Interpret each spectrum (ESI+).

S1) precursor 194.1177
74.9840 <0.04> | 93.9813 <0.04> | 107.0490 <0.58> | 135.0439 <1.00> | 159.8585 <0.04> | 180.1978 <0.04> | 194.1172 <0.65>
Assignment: Composition C11H16NO2+; not identified further. Elutes at 378 s.
Peak assignments: m/z 194.1172 C11H16NO2+ (precursor); m/z 135.0439 C8H7O2+; m/z 107.0490 C7H7O+

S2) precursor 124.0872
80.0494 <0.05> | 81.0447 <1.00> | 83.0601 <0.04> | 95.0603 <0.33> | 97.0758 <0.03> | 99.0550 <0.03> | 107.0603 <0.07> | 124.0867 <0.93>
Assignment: Composition C6H10N3+; not identified further. Elutes at 379 s.
Peak assignments: m/z 124.0867 C6H10N3+ (precursor); m/z 107.0603 C6H7N2+; m/z 95.0603 C5H7N2+; m/z 81.0447 C4H5N2+; m/z 80.0494 C5H6N+

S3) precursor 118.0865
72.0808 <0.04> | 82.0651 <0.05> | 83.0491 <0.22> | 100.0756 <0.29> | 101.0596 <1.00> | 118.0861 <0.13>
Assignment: Composition C5H12NO2+; not identified further. Elutes at 379 s.
Peak assignments: m/z 118.0861 C5H12NO2+ (precursor); m/z 101.0596 C5H9O2+; m/z 100.0756 C5H10NO+; m/z 83.0491 C5H7O+; m/z 82.0651 C5H8N+; m/z 72.0808 C4H10N+

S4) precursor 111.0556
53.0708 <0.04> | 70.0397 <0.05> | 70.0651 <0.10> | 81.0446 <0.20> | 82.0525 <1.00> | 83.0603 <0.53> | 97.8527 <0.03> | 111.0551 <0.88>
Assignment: Likely formula C5H6N2O ([M+H]+, ion C5H7N2O+). Class: Azoles. Elutes at 380 s.
Candidates for C5H6N2O [M+H]+, with the chance of each: Imidazole-4-acetaldehyde, O=CCc1c[nH]cn1 0.49; other 0.51
Peak assignments: m/z 111.0551 C5H7N2O+ (precursor); m/z 83.0603 C4H7N2+; m/z 81.0446 C4H5N2+

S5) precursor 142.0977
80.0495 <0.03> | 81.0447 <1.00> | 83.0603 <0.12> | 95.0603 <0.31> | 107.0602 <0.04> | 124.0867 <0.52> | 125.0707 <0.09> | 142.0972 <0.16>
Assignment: [M+H]+ of Histidinol (C6H11N3O); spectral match. NC(CO)Cc1cnc[nH]1. Elutes at 381 s.
Peak assignments: m/z 142.0972 C6H12N3O+ (precursor); m/z 125.0707 C6H9N2O+; m/z 124.0867 C6H10N3+; m/z 107.0602 C6H7N2+; m/z 95.0603 C5H7N2+; m/z 83.0603 C4H7N2+ (piece *Cc1cnc[nH]1); m/z 81.0447 C4H5N2+ (piece *Cc1cnc[nH]1); m/z 80.0495 C5H6N+

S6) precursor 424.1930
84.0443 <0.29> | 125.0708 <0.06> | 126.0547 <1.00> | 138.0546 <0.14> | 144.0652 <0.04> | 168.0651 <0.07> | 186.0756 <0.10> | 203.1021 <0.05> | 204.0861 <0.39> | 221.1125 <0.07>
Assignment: Likely formula C16H29N3O10 ([M+H]+, ion C16H30N3O10+). Class: Organooxygen compounds. Elutes at 381 s.
Peak assignments: m/z 221.1125 C8H17N2O5+; m/z 204.0861 C8H14NO5+; m/z 203.1021 C8H15N2O4+; m/z 186.0756 C8H12NO4+; m/z 168.0651 C8H10NO3+; m/z 138.0546 C7H8NO2+; m/z 126.0547 C6H8NO2+; m/z 125.0708 C6H9N2O+; m/z 84.0443 C4H6NO+

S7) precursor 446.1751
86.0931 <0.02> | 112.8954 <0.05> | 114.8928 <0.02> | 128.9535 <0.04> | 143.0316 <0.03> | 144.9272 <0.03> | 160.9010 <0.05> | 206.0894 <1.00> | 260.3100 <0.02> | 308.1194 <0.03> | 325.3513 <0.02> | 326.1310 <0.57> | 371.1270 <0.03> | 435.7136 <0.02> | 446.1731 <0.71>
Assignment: Likely formula C16H29N3O10 ([M+Na]+, ion C16H29N3NaO10+). This ion alone may not settle the call. Elutes at 382 s.
Peak assignments: m/z 446.1731 C16H29N3NaO10+ (precursor); m/z 206.0894 C8H13N3NaO2+

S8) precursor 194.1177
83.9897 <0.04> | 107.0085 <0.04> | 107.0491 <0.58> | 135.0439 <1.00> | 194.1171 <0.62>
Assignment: Composition C11H16NO2+; not identified further. Elutes at 383 s.
Peak assignments: m/z 194.1171 C11H16NO2+ (precursor); m/z 135.0439 C8H7O2+; m/z 107.0491 C7H7O+

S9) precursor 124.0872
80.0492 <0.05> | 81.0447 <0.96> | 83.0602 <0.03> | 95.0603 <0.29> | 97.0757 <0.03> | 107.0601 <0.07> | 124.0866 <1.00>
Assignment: Composition C6H10N3+; not identified further. Elutes at 384 s.
Peak assignments: m/z 124.0866 C6H10N3+ (precursor); m/z 107.0601 C6H7N2+; m/z 95.0603 C5H7N2+; m/z 81.0447 C4H5N2+; m/z 80.0492 C5H6N+

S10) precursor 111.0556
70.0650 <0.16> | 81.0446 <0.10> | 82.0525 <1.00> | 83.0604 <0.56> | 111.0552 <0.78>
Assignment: Likely formula C5H6N2O ([M+H]+, ion C5H7N2O+). Class: Azoles. Elutes at 385 s.
Candidates for C5H6N2O [M+H]+, with the chance of each: Imidazole-4-acetaldehyde, O=CCc1c[nH]cn1 0.49; other 0.51
Peak assignments: m/z 111.0552 C5H7N2O+ (precursor); m/z 83.0604 C4H7N2+; m/z 81.0446 C4H5N2+

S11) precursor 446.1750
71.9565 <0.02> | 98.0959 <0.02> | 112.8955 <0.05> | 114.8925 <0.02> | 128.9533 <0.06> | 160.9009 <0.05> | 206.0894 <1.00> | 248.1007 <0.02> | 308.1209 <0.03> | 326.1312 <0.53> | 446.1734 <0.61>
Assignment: Likely formula C16H29N3O10 ([M+Na]+, ion C16H29N3NaO10+). Class: Organooxygen compounds. This ion alone may not settle the call. Elutes at 387 s.
Peak assignments: m/z 446.1734 C16H29N3NaO10+ (precursor); m/z 206.0894 C8H13N3NaO2+

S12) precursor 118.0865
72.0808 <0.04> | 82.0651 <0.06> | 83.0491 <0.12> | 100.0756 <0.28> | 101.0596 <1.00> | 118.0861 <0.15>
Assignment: Composition C5H12NO2+; not identified further. Elutes at 390 s.
Peak assignments: m/z 118.0861 C5H12NO2+ (precursor); m/z 101.0596 C5H9O2+; m/z 100.0756 C5H10NO+; m/z 83.0491 C5H7O+; m/z 82.0651 C5H8N+; m/z 72.0808 C4H10N+

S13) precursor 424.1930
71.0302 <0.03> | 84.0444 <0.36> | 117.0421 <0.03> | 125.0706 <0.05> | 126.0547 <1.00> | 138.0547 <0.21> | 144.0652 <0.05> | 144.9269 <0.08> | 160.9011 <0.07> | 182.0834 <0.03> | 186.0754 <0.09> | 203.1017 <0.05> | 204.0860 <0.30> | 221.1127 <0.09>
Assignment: Likely formula C16H29N3O10 ([M+H]+, ion C16H30N3O10+). Class: Organooxygen compounds. Elutes at 391 s.
Peak assignments: m/z 221.1127 C8H17N2O5+; m/z 204.0860 C8H14NO5+; m/z 186.0754 C8H12NO4+; m/z 144.0652 C6H10NO3+; m/z 138.0547 C7H8NO2+; m/z 126.0547 C6H8NO2+; m/z 125.0706 C6H9N2O+; m/z 84.0444 C4H6NO+

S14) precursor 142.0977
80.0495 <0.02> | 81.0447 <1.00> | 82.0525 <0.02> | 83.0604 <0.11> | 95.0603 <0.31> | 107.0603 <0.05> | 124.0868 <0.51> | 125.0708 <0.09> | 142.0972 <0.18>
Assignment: [M+H]+, C6H11N3O, NC(CO)Cc1cnc[nH]1, Histidinol [level 2]. Elutes at 391 s.
Peak assignments: m/z 142.0972 C6H12N3O+ (precursor); m/z 125.0708 C6H9N2O+; m/z 124.0868 C6H10N3+; m/z 107.0603 C6H7N2+; m/z 95.0603 C5H7N2+; m/z 83.0604 C4H7N2+ (piece *Cc1cnc[nH]1); m/z 81.0447 C4H5N2+ (piece *Cc1cnc[nH]1); m/z 80.0495 C5H6N+

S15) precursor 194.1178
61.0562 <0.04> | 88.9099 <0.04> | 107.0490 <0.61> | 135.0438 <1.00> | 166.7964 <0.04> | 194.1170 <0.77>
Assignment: Composition C11H16NO2+; not identified further. Elutes at 394 s.
Peak assignments: m/z 194.1170 C11H16NO2+ (precursor); m/z 135.0438 C8H7O2+; m/z 107.0490 C7H7O+

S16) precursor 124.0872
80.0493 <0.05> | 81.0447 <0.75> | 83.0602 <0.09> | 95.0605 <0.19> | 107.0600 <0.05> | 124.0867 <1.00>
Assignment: Composition C6H10N3+; not identified further. Elutes at 395 s.
Peak assignments: m/z 124.0867 C6H10N3+ (precursor); m/z 107.0600 C6H7N2+; m/z 95.0605 C5H7N2+; m/z 83.0602 C4H7N2+; m/z 81.0447 C4H5N2+; m/z 80.0493 C5H6N+

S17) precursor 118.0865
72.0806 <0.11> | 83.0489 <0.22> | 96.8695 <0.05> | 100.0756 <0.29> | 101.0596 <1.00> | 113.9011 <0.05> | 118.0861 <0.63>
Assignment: Composition C5H12NO2+; not identified further. Elutes at 395 s.
Peak assignments: m/z 118.0861 C5H12NO2+ (precursor); m/z 101.0596 C5H9O2+; m/z 100.0756 C5H10NO+; m/z 83.0489 C5H7O+; m/z 72.0806 C4H10N+

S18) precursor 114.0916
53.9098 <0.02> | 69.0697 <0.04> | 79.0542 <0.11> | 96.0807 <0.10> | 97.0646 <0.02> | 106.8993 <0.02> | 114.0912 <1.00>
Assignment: Composition C6H12NO+; not identified further. Elutes at 395 s.
Peak assignments: m/z 114.0912 C6H12NO+ (precursor); m/z 97.0646 C6H9O+; m/z 96.0807 C6H10N+; m/z 79.0542 C6H7+; m/z 69.0697 C5H9+

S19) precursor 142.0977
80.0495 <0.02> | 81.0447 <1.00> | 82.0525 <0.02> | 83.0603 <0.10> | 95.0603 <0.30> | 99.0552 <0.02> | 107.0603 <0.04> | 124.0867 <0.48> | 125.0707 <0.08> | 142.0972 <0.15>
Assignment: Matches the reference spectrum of Histidinol. Formula C6H11N3O, ion [M+H]+, structure NC(CO)Cc1cnc[nH]1. Elutes at 397 s.
Peak assignments: m/z 142.0972 C6H12N3O+ (precursor); m/z 125.0707 C6H9N2O+; m/z 124.0867 C6H10N3+; m/z 107.0603 C6H7N2+; m/z 99.0552 C4H7N2O+; m/z 95.0603 C5H7N2+; m/z 83.0603 C4H7N2+ (piece *Cc1cnc[nH]1); m/z 81.0447 C4H5N2+ (piece *Cc1cnc[nH]1); m/z 80.0495 C5H6N+

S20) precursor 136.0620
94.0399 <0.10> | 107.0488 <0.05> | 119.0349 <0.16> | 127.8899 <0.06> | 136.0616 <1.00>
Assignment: Composition C5H6N5+; not identified further. Class: Imidazopyrimidines. Elutes at 398 s.
Peak assignments: m/z 136.0616 C5H6N5+ (precursor); m/z 119.0349 C5H3N4+; m/z 94.0399 C4H4N3+

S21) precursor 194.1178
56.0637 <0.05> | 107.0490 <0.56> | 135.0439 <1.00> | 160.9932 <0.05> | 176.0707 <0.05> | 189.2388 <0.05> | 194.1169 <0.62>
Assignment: Composition C11H16NO2+; not identified further. Elutes at 399 s.
Peak assignments: m/z 194.1169 C11H16NO2+ (precursor); m/z 135.0439 C8H7O2+; m/z 107.0490 C7H7O+

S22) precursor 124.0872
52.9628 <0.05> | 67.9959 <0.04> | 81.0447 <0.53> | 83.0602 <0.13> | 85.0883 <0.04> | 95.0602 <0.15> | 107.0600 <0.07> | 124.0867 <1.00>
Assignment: Composition C6H10N3+; not identified further. Elutes at 400 s.
Peak assignments: m/z 124.0867 C6H10N3+ (precursor); m/z 107.0600 C6H7N2+; m/z 95.0602 C5H7N2+; m/z 83.0602 C4H7N2+; m/z 81.0447 C4H5N2+

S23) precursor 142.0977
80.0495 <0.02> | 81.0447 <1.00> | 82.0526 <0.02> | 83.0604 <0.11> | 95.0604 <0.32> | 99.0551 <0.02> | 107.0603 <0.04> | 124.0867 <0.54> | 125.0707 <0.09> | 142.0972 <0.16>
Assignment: [M+H]+, C6H11N3O, NC(CO)Cc1cnc[nH]1, Histidinol [level 2]. Elutes at 402 s.
Peak assignments: m/z 142.0972 C6H12N3O+ (precursor); m/z 125.0707 C6H9N2O+; m/z 124.0867 C6H10N3+; m/z 107.0603 C6H7N2+; m/z 99.0551 C4H7N2O+; m/z 95.0604 C5H7N2+; m/z 83.0604 C4H7N2+ (piece *Cc1cnc[nH]1); m/z 81.0447 C4H5N2+ (piece *Cc1cnc[nH]1); m/z 80.0495 C5H6N+

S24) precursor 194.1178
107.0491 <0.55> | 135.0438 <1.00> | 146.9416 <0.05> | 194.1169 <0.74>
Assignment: Composition C11H16NO2+; not identified further. Elutes at 404 s.
Peak assignments: m/z 194.1169 C11H16NO2+ (precursor); m/z 135.0438 C8H7O2+; m/z 107.0491 C7H7O+

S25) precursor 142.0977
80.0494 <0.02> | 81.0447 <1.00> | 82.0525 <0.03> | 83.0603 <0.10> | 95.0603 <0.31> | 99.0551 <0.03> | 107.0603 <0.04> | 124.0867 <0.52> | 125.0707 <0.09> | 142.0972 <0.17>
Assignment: Neutral formula C6H11N3O ([M+H]+); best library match Histidinol, SMILES n1c[nH]c(CC(N)CO)c1. (Organic nitrogen compounds > Organonitrogen compounds). Elutes at 407 s.
Peak assignments: m/z 142.0972 C6H12N3O+ (precursor); m/z 125.0707 C6H9N2O+; m/z 124.0867 C6H10N3+; m/z 107.0603 C6H7N2+; m/z 99.0551 C4H7N2O+; m/z 95.0603 C5H7N2+; m/z 83.0603 C4H7N2+ (piece *Cc1cnc[nH]1); m/z 81.0447 C4H5N2+ (piece *Cc1cnc[nH]1); m/z 80.0494 C5H6N+

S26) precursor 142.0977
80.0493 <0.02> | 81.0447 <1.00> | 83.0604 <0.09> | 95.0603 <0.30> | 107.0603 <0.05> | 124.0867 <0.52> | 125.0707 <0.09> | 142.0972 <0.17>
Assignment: Putatively Histidinol (C6H11N3O, [M+H]+): C(N)(CO)Cc1cnc[nH]1. Compound class: Organonitrogen compounds. Elutes at 412 s.
Peak assignments: m/z 142.0972 C6H12N3O+ (precursor); m/z 125.0707 C6H9N2O+; m/z 124.0867 C6H10N3+; m/z 107.0603 C6H7N2+; m/z 95.0603 C5H7N2+; m/z 83.0604 C4H7N2+ (piece *Cc1cnc[nH]1); m/z 81.0447 C4H5N2+ (piece *Cc1cnc[nH]1); m/z 80.0493 C5H6N+

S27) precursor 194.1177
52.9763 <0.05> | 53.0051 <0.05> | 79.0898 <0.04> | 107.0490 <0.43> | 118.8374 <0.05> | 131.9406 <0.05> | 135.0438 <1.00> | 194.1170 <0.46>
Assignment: Composition C11H16NO2+; not identified further. Elutes at 415 s.
Peak assignments: m/z 194.1170 C11H16NO2+ (precursor); m/z 135.0438 C8H7O2+; m/z 107.0490 C7H7O+

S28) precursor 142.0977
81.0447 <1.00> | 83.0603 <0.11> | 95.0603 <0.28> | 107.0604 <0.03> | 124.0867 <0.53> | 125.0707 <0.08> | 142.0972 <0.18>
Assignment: Histidinol, C6H11N3O, [M+H]+, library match (level 2). SMILES NC(CO)Cc1cnc[nH]1. Elutes at 418 s.
Peak assignments: m/z 142.0972 C6H12N3O+ (precursor); m/z 125.0707 C6H9N2O+; m/z 124.0867 C6H10N3+; m/z 107.0604 C6H7N2+; m/z 95.0603 C5H7N2+; m/z 83.0603 C4H7N2+ (piece *Cc1cnc[nH]1); m/z 81.0447 C4H5N2+ (piece *Cc1cnc[nH]1)

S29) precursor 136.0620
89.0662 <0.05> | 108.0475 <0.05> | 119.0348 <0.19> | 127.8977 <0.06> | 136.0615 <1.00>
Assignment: Composition C5H6N5+; not identified further. Elutes at 418 s.
Peak assignments: m/z 136.0615 C5H6N5+ (precursor); m/z 119.0348 C5H3N4+

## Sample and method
MS platform: Thermo Fusion
This injection: run type: standard; material: metabolite standards; method: positive ion mode
Data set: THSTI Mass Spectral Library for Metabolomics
Keywords: metabolomics, standards
